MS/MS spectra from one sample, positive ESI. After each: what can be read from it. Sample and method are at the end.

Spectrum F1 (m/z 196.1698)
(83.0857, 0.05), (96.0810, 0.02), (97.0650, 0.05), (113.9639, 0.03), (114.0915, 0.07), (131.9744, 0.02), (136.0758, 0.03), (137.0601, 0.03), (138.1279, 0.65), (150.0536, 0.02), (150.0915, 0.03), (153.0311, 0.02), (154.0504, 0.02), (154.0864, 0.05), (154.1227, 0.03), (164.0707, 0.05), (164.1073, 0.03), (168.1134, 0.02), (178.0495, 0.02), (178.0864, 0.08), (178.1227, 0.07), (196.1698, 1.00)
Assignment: Composition C12H22NO+; not identified further. Observed at 2.7 min.
Annotated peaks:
- m/z 196.1698 C12H22NO+ precursor
- m/z 154.1227 C9H16NO+ (C3H6 lost)
- m/z 138.1279 C9H16N+ (C3H6O lost)
- m/z 114.0915 C6H12NO+ (C6H10 lost)
- m/z 97.0650 C6H9O+ (C6H13N lost)
- m/z 83.0857 C6H11+

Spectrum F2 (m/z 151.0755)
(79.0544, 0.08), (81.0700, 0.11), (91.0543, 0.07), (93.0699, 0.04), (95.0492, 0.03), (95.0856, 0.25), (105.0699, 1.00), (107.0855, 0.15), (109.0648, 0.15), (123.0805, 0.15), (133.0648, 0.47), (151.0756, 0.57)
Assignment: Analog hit: 3,4-dihydroxyphenylglycol | OCC(O)c1ccc(O)c(O)c1 | [M+H-H2O]+ | delta -1.9793 | +CH2 -O. That gives C9H11O2+. The formula is firmer than the structure. Observed at 2.9 min.
Annotated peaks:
- m/z 151.0756 C9H11O2+ precursor
- m/z 133.0648 C9H9O+ (H2O lost)
- m/z 123.0805 C8H11O+ (CO lost)
- m/z 109.0648 C7H9O+ (C2H2O lost)
- m/z 107.0855 C8H11+ (CO2 lost)
- m/z 105.0699 C8H9+ (CH2O2 lost)
- m/z 95.0856 C7H11+ (C2O2 lost)
- m/z 95.0492 C6H7O+ (C3H4O lost)
- m/z 93.0699 C7H9+ (C2H2O2 lost)
- m/z 91.0543 C7H7+ (C2H4O2 lost)
- m/z 81.0700 C6H9+ (C3H2O2 lost)
- m/z 79.0544 C6H7+ (C3H4O2 lost)

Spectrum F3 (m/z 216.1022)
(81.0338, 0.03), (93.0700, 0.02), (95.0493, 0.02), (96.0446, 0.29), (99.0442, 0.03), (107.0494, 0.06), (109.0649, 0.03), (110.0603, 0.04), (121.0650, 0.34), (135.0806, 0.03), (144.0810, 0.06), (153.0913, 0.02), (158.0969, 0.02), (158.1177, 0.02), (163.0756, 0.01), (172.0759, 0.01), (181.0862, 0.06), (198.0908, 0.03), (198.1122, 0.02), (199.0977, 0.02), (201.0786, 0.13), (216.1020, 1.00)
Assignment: Composition C13H14NO2+; not identified further. Observed at 2.9 min.
Annotated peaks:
- m/z 216.1020 C13H14NO2+ precursor
- m/z 201.0786 C12H11NO2+•
- m/z 198.0908 C13H12NO+ (H2O lost)
- m/z 172.0759 C11H10NO+ (C2H4O lost)
- m/z 163.0756 C10H11O2+ (C3H3N lost)
- m/z 158.0969 C11H12N+ (C2H2O2 lost)
- m/z 144.0810 C10H10N+ (C3H4O2 lost)
- m/z 135.0806 C9H11O+ (C4H3NO lost)
- m/z 121.0650 C8H9O+ (C5H5NO lost)
- m/z 110.0603 C6H8NO+
- m/z 109.0649 C7H9O+
- m/z 107.0494 C7H7O+
- m/z 99.0442 C5H7O2+
- m/z 96.0446 C5H6NO+
- m/z 95.0493 C6H7O+
- m/z 93.0700 C7H9+
- m/z 81.0338 C5H5O+

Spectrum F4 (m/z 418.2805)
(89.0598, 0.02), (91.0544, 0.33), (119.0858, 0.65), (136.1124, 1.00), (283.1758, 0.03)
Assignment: Formula only (level 4): ion C21H40NO7+; adduct uncertain. Observed at 3.0 min.
Annotated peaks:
- m/z 119.0858 C9H11+
- m/z 91.0544 C7H7+

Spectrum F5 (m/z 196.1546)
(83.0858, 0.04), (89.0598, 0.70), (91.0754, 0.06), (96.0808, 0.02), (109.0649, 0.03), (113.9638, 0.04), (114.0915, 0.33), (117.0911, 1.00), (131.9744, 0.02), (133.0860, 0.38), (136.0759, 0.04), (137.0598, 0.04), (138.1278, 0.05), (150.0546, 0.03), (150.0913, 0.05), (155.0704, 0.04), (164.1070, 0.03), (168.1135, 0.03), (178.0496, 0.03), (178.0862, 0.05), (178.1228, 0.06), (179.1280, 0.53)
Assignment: Composition C8H22NO4+; not identified further. Observed at 3.0 min.
Annotated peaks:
- m/z 179.1280 C8H19O4+ (NH3 lost)
- m/z 133.0860 C6H13O3+ (C2H9NO lost)
- m/z 117.0911 C6H13O2+ (C2H9NO2 lost)
- m/z 91.0754 C4H11O2+
- m/z 89.0598 C4H9O2+
- m/z 83.0858 C6H11+

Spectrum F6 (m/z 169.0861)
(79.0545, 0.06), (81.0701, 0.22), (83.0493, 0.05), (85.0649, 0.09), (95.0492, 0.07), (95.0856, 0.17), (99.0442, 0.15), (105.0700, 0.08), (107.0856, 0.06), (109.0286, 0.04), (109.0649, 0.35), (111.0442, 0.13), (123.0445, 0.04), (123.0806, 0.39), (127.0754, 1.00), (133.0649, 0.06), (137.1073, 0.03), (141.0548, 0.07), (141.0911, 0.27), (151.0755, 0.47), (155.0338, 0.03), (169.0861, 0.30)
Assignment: No annotation. Observed at 3.0 min.

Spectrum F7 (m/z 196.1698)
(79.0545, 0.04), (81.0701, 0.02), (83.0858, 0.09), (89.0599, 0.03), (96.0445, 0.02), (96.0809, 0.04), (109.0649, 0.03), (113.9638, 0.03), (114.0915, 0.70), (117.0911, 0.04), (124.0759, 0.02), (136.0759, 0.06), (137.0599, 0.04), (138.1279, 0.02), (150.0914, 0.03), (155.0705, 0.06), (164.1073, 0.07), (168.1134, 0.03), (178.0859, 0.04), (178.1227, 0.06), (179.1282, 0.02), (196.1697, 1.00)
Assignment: Composition C12H22NO+; not identified further. Observed at 3.1 min.
Annotated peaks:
- m/z 196.1697 C12H22NO+ precursor
- m/z 114.0915 C6H12NO+ (C6H10 lost)
- m/z 109.0649 C7H9O+ (C5H13N lost)
- m/z 96.0809 C6H10N+
- m/z 83.0858 C6H11+
- m/z 79.0545 C6H7+
Structure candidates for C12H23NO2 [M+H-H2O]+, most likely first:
- 6-(cyclohexylamino)hexanoic acid, O=C(O)CCCCCNC1CCCCC1, p=18%
- not listed, p=82%

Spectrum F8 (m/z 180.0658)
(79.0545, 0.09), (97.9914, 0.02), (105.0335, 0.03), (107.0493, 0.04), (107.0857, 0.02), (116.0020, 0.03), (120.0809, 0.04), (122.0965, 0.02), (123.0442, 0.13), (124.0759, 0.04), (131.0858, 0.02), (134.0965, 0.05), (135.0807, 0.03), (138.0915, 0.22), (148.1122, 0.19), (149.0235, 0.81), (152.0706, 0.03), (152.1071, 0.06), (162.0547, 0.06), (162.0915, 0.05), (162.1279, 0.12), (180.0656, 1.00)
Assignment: Composition C9H10NO3+; not identified further. Likely class: Benzene and substituted derivatives. Observed at 3.1 min.
Annotated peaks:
- m/z 180.0656 C9H10NO3+ precursor
- m/z 162.0547 C9H8NO2+ (H2O lost)
- m/z 149.0235 C8H5O3+ (CH5N lost)
- m/z 124.0759 C7H10NO+ (C2O2 lost)
- m/z 123.0442 C7H7O2+ (C2H3NO lost)
- m/z 107.0493 C7H7O+ (C2H3NO2 lost)
- m/z 79.0545 C6H7+

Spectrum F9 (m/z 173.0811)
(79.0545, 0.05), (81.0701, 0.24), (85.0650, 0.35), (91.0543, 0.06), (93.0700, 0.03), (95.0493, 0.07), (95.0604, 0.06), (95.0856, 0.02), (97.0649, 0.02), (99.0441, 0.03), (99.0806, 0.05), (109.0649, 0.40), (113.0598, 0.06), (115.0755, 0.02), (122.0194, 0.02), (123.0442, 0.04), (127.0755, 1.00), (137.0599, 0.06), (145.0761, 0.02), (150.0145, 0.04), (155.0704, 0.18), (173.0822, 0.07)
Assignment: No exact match. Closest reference: 3-Methylglutaric acid, CC(CC(=O)O)CC(=O)O ([M+H]+ 147.0652), shifted by +26.0157 (+C2H2). Formula C8H12O4, [M+H]+. The link is tentative. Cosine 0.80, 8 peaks. Observed at 3.1 min.
Annotated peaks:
- m/z 173.0822 C8H13O4+ precursor
- m/z 155.0704 C8H11O3+ (H2O lost)
- m/z 127.0755 C7H11O2+ (CH2O2 lost)
- m/z 115.0755 C6H11O2+ (C2H2O2 lost)
- m/z 109.0649 C7H9O+ (CH2O2 + H2O lost)
- m/z 95.0493 C6H7O+ (C2H6O3 lost)
- m/z 91.0543 C7H7+ (CH6O4 lost)
- m/z 85.0650 C5H9O+ (C3H4O3 lost)
- m/z 81.0701 C6H9+ (C2H4O4 lost)

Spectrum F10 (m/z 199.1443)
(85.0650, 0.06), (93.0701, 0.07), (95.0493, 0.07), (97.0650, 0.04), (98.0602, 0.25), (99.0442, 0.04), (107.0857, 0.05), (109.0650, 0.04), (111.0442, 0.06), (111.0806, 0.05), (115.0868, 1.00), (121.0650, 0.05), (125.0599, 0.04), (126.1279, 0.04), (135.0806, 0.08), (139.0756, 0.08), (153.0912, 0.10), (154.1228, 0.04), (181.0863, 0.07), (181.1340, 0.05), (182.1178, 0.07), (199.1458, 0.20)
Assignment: Composition C10H19N2O2+; not identified further. Observed at 3.2 min.
Annotated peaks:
- m/z 199.1458 C10H19N2O2+ precursor
- m/z 182.1178 C10H16NO2+ (NH3 lost)
- m/z 181.1340 C10H17N2O+ (H2O lost)
- m/z 154.1228 C9H16NO+ (CH3NO lost)
- m/z 153.0912 C9H13O2+ (CH6N2 lost)
- m/z 139.0756 C8H11O2+ (C2H8N2 lost)
- m/z 135.0806 C9H11O+ (CH8N2O lost)
- m/z 126.1279 C8H16N+ (C2H3NO2 lost)
- m/z 125.0599 C7H9O2+ (C3H10N2 lost)
- m/z 121.0650 C8H9O+ (C2H10N2O lost)
- m/z 115.0868 C5H11N2O+ (C5H8O lost)
- m/z 111.0806 C7H11O+ (C3H8N2O lost)
- m/z 111.0442 C6H7O2+ (C4H12N2 lost)
- m/z 109.0650 C7H9O+ (C3H10N2O lost)
- m/z 107.0857 C8H11+ (C2H8N2O2 lost)
- m/z 99.0442 C5H7O2+
- m/z 98.0602 C5H8NO+
- m/z 97.0650 C6H9O+
- m/z 95.0493 C6H7O+
- m/z 93.0701 C7H9+
- m/z 85.0650 C5H9O+

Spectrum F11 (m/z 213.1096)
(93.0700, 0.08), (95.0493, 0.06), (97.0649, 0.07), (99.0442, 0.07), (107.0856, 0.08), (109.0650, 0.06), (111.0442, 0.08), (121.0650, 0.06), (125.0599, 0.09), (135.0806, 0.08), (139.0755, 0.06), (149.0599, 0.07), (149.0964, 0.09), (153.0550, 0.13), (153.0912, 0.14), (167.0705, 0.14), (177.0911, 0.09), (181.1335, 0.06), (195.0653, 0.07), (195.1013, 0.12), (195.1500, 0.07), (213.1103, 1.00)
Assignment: Composition C9H18NaO4+; not identified further. This ion alone may not settle the call. Observed at 3.2 min.
Annotated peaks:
- m/z 213.1103 C9H18NaO4+ precursor
- m/z 153.0912 C9H13O2+ (H5NaO2 lost)
- m/z 139.0755 C8H11O2+ (CH7NaO2 lost)
- m/z 135.0806 C9H11O+ (H7NaO3 lost)
- m/z 125.0599 C7H9O2+ (C2H9NaO2 lost)
- m/z 121.0650 C8H9O+ (CH9NaO3 lost)
- m/z 111.0442 C6H7O2+
- m/z 109.0650 C7H9O+
- m/z 107.0856 C8H11+
- m/z 99.0442 C5H7O2+
- m/z 97.0649 C6H9O+
- m/z 95.0493 C6H7O+
- m/z 93.0700 C7H9+

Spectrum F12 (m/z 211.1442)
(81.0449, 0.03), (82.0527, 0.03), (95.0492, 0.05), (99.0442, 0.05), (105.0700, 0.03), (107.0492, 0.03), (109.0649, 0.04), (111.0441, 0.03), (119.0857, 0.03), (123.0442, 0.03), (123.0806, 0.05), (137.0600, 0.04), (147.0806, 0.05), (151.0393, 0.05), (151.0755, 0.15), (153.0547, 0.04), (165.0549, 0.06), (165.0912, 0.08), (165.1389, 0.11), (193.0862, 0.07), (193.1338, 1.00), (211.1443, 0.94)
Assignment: Best ion formula, uncertain: C11H19N2O2+. This ion alone may not settle the call. Observed at 3.3 min.
Annotated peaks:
- m/z 211.1443 C11H19N2O2+ precursor
- m/z 193.1338 C11H17N2O+ (H2O lost)
- m/z 165.1389 C10H17N2+ (CH2O2 lost)
- m/z 165.0912 C10H13O2+ (CH6N2 lost)
- m/z 151.0755 C9H11O2+ (C2H8N2 lost)
- m/z 147.0806 C10H11O+ (CH8N2O lost)
- m/z 123.0806 C8H11O+ (C3H8N2O lost)
- m/z 109.0649 C7H9O+
- m/z 99.0442 C5H7O2+
- m/z 95.0492 C6H7O+

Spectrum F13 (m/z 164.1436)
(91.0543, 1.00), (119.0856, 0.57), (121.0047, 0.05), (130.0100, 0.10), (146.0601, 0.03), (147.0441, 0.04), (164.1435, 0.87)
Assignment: Composition C11H18N+; not identified further. Likely class: Benzene and substituted derivatives. Observed at 3.3 min.
Annotated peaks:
- m/z 164.1435 C11H18N+ precursor
- m/z 119.0856 C9H11+ (C2H7N lost)
- m/z 91.0543 C7H7+ (C4H11N lost)

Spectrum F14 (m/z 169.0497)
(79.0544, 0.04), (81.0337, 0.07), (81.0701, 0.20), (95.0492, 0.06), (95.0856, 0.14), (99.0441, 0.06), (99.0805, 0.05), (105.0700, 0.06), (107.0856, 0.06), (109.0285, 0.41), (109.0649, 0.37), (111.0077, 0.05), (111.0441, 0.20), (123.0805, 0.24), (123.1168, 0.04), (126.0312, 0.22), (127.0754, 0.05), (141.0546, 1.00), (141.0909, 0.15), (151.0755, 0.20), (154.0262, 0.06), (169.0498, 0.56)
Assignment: Ion C8H9O4+, likely [M+H]+ of C8H8O4; structure open. Observed at 3.4 min.
Annotated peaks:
- m/z 169.0498 C8H9O4+ precursor
- m/z 141.0546 C7H9O3+ (CO lost)
- m/z 126.0312 C6H6O3+•
- m/z 111.0441 C6H7O2+ (C2H2O2 lost)
- m/z 111.0077 C5H3O3+ (C3H6O lost)
- m/z 109.0285 C6H5O2+ (C2H4O2 lost)
- m/z 99.0441 C5H7O2+ (C3H2O2 lost)
- m/z 95.0492 C6H7O+ (C2H2O3 lost)
- m/z 81.0701 C6H9+ (C2O4 lost)
- m/z 81.0337 C5H5O+ (C3H4O3 lost)
- m/z 79.0544 C6H7+ (C2H2O4 lost)
Structure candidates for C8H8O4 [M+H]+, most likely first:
- 2,6-Dimethoxyquinone, COC1=CC(=O)C=C(OC)C1=O, p=18%
- 2,5-Dimethoxy-1,4-benzoquinone, COC1=CC(=O)C(OC)=CC1=O, p=14%
- 4,5-dimethoxycyclohexa-3,5-diene-1,2-dione, COC1=CC(=O)C(=O)C=C1OC, p=5%
- 3,5-dimethoxycyclohexa-3,5-diene-1,2-dione, COC1=CC(=O)C(=O)C(OC)=C1, p=4%
- not listed, p=59%

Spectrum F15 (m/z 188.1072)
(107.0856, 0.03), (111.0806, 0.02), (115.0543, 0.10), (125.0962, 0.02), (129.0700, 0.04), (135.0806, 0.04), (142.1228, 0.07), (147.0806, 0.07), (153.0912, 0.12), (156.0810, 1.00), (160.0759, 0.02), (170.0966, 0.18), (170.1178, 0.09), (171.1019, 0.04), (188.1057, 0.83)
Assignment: Composition C12H14NO+; not identified further. Observed at 3.5 min.
Annotated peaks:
- m/z 188.1057 C12H14NO+ precursor
- m/z 170.0966 C12H12N+ (H2O lost)
- m/z 156.0810 C11H10N+ (CH4O lost)
- m/z 147.0806 C10H11O+ (C2H3N lost)
- m/z 115.0543 C9H7+ (C3H7NO lost)

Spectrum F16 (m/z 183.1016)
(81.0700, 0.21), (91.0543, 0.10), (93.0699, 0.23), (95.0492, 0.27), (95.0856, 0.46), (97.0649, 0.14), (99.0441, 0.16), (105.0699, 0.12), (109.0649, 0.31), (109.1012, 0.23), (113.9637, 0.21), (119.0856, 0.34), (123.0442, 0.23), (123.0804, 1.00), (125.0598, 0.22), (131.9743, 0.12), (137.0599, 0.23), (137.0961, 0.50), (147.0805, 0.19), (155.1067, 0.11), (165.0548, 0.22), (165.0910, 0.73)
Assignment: Unknown. Observed at 3.5 min.

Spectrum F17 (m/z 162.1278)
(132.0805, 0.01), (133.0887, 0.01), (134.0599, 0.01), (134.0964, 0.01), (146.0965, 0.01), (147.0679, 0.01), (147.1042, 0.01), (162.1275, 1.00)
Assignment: Composition C11H16N+; not identified further. Observed at 3.6 min.
Annotated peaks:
- m/z 162.1275 C11H16N+ precursor
- m/z 147.1042 C10H13N+•
- m/z 146.0965 C10H12N+ (CH4 lost)
- m/z 134.0964 C9H12N+ (C2H4 lost)
- m/z 132.0805 C9H10N+ (C2H6 lost)
Structure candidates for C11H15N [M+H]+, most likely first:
- CCc1cncc2c1CCC2C (in silico), p=10%
- not listed, p=90%

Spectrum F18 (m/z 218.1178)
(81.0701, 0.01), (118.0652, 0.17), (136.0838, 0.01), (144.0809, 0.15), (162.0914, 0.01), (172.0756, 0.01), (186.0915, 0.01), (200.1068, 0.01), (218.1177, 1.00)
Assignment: Ion C13H16NO2+, likely [M+H]+ of C13H15NO2; structure open. Observed at 3.8 min.
Annotated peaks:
- m/z 218.1177 C13H16NO2+ precursor
- m/z 200.1068 C13H14NO+ (H2O lost)
- m/z 186.0915 C12H12NO+ (CH4O lost)
- m/z 172.0756 C11H10NO+ (C2H6O lost)
- m/z 162.0914 C10H12NO+ (C3H4O lost)
- m/z 144.0809 C10H10N+ (C3H6O2 lost)
- m/z 118.0652 C8H8N+
- m/z 81.0701 C6H9+

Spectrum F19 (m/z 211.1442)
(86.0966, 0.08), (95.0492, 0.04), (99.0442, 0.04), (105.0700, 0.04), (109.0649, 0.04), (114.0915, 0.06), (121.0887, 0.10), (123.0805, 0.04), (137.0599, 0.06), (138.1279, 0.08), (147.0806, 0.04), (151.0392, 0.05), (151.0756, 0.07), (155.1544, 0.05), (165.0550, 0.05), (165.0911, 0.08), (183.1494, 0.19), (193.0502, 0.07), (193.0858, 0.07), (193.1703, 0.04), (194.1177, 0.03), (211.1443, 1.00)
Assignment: Composition C11H19N2O2+; not identified further. Observed at 3.8 min.
Annotated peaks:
- m/z 211.1443 C11H19N2O2+ precursor
- m/z 194.1177 C11H16NO2+ (NH3 lost)
- m/z 183.1494 C10H19N2O+ (CO lost)
- m/z 165.0911 C10H13O2+ (CH6N2 lost)
- m/z 155.1544 C9H19N2+ (C2O2 lost)
- m/z 151.0756 C9H11O2+ (C2H8N2 lost)
- m/z 147.0806 C10H11O+ (CH8N2O lost)
- m/z 138.1279 C9H16N+ (C2H3NO2 lost)
- m/z 137.0599 C8H9O2+ (C3H10N2 lost)
- m/z 123.0805 C8H11O+ (C3H8N2O lost)
- m/z 121.0887 C8H11N+•
- m/z 114.0915 C6H12NO+ (C5H7NO lost)
- m/z 109.0649 C7H9O+
- m/z 105.0700 C8H9+
- m/z 99.0442 C5H7O2+
- m/z 95.0492 C6H7O+
- m/z 86.0966 C5H12N+

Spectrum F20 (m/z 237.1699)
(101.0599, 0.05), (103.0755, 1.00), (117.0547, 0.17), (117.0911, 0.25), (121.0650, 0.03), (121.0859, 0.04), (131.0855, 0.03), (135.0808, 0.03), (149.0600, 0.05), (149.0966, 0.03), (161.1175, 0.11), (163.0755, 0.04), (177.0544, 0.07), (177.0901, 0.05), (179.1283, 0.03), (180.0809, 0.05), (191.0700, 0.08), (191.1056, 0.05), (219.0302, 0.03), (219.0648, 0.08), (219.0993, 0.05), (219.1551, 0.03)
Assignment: Ion C11H25O5+, likely [M+H]+ of C11H24O5; structure open. Observed at 3.8 min.
Annotated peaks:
- m/z 161.1175 C8H17O3+ (C3H8O2 lost)
- m/z 117.0911 C6H13O2+
- m/z 117.0547 C5H9O3+
- m/z 103.0755 C5H11O2+
- m/z 101.0599 C5H9O2+

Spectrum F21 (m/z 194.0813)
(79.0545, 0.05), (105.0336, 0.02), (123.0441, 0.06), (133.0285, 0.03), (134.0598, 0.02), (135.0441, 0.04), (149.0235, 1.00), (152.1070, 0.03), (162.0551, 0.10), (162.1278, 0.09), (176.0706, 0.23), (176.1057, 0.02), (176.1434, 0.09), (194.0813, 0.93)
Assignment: Ion C10H12NO3+, likely [M+H]+ of C10H11NO3; structure open. Observed at 3.9 min.
Annotated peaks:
- m/z 194.0813 C10H12NO3+ precursor
- m/z 176.0706 C10H10NO2+ (H2O lost)
- m/z 162.0551 C9H8NO2+ (CH4O lost)
- m/z 149.0235 C8H5O3+ (C2H7N lost)
- m/z 135.0441 C8H7O2+ (C2H5NO lost)
- m/z 123.0441 C7H7O2+ (C3H5NO lost)
- m/z 79.0545 C6H7+

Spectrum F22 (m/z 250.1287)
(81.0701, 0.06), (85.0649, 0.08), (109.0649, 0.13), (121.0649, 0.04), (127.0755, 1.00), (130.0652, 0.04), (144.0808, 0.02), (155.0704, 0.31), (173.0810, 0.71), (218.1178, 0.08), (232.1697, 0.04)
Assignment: Ion C10H20NO6+, likely [M+NH4]+ of C10H16O6; structure open. Observed at 4.1 min.
Annotated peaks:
- m/z 173.0810 C8H13O4+ (C2H7NO2 lost)
- m/z 155.0704 C8H11O3+ (C2H9NO3 lost)
- m/z 127.0755 C7H11O2+
- m/z 109.0649 C7H9O+
- m/z 85.0649 C5H9O+
- m/z 81.0701 C6H9+
Structure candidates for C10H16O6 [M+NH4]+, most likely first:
- 4-acetyloxyoctanedioic acid, CC(=O)OC(CCCC(=O)O)CCC(=O)O, p=10%
- not listed, p=90%

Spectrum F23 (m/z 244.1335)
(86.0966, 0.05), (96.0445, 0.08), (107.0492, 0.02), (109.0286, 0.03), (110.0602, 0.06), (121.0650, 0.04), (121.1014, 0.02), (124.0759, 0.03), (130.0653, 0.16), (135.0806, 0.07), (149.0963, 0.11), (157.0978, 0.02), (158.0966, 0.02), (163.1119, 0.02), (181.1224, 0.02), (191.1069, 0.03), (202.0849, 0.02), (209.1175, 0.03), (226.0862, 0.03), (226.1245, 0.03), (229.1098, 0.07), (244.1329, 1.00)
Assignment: Composition C15H18NO2+; not identified further. Observed at 4.1 min.
Annotated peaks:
- m/z 244.1329 C15H18NO2+ precursor
- m/z 229.1098 C14H15NO2+•
- m/z 191.1069 C12H15O2+ (C3H3N lost)
- m/z 163.1119 C11H15O+ (C4H3NO lost)
- m/z 158.0966 C11H12N+ (C4H6O2 lost)
- m/z 149.0963 C10H13O+ (C5H5NO lost)
- m/z 135.0806 C9H11O+
- m/z 130.0653 C9H8N+
- m/z 124.0759 C7H10NO+
- m/z 121.1014 C9H13+
- m/z 121.0650 C8H9O+
- m/z 110.0602 C6H8NO+
- m/z 109.0286 C6H5O2+
- m/z 107.0492 C7H7O+
- m/z 96.0445 C5H6NO+
- m/z 86.0966 C5H12N+

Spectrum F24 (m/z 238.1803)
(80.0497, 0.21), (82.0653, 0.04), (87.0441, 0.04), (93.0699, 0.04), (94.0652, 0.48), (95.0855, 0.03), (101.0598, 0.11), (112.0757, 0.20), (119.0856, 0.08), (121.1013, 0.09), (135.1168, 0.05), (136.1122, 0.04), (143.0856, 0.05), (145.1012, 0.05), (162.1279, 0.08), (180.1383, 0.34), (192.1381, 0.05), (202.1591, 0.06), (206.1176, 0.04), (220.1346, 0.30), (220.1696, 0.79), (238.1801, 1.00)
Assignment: Composition C14H24NO2+; not identified further. Observed at 4.2 min.
Annotated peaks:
- m/z 238.1801 C14H24NO2+ precursor
- m/z 220.1696 C14H22NO+ (H2O lost)
- m/z 202.1591 C14H20N+ (2 H2O lost)
- m/z 192.1381 C12H18NO+ (C2H6O lost)
- m/z 180.1383 C11H18NO+ (C3H6O lost)
- m/z 162.1279 C11H16N+ (C3H8O2 lost)
- m/z 145.1012 C11H13+ (C3H11NO2 lost)
- m/z 143.0856 C11H11+ (C3H13NO2 lost)
- m/z 136.1122 C9H14N+
- m/z 135.1168 C10H15+
- m/z 121.1013 C9H13+
- m/z 119.0856 C9H11+
- m/z 112.0757 C6H10NO+
- m/z 101.0598 C5H9O2+
- m/z 95.0855 C7H11+
- m/z 94.0652 C6H8N+
- m/z 93.0699 C7H9+
- m/z 87.0441 C4H7O2+
- m/z 82.0653 C5H8N+
- m/z 80.0497 C5H6N+

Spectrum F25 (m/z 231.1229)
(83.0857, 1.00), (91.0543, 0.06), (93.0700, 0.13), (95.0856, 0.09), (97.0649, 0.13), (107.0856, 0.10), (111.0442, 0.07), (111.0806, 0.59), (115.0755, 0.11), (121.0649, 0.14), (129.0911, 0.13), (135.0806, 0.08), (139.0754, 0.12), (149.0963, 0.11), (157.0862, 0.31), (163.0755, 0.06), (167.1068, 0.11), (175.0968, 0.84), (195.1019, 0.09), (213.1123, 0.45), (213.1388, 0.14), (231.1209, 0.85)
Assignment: Unassigned. Observed at 4.2 min.

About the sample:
Source given for the study: environmental samples
Mass spectrometer: Q Exactive
Preparation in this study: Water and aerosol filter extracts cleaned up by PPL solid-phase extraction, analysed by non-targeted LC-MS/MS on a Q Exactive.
Material: aerosol filter extract
Dataset: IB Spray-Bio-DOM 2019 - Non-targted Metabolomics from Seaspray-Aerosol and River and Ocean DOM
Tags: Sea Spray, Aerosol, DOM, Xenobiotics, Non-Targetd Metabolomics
